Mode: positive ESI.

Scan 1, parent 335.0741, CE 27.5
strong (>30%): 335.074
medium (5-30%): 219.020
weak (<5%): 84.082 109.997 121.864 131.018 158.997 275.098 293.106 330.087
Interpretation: Unassigned.

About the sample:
Species named by the depositors: Ardisia japonica
Instrument: Q Exactive
Title: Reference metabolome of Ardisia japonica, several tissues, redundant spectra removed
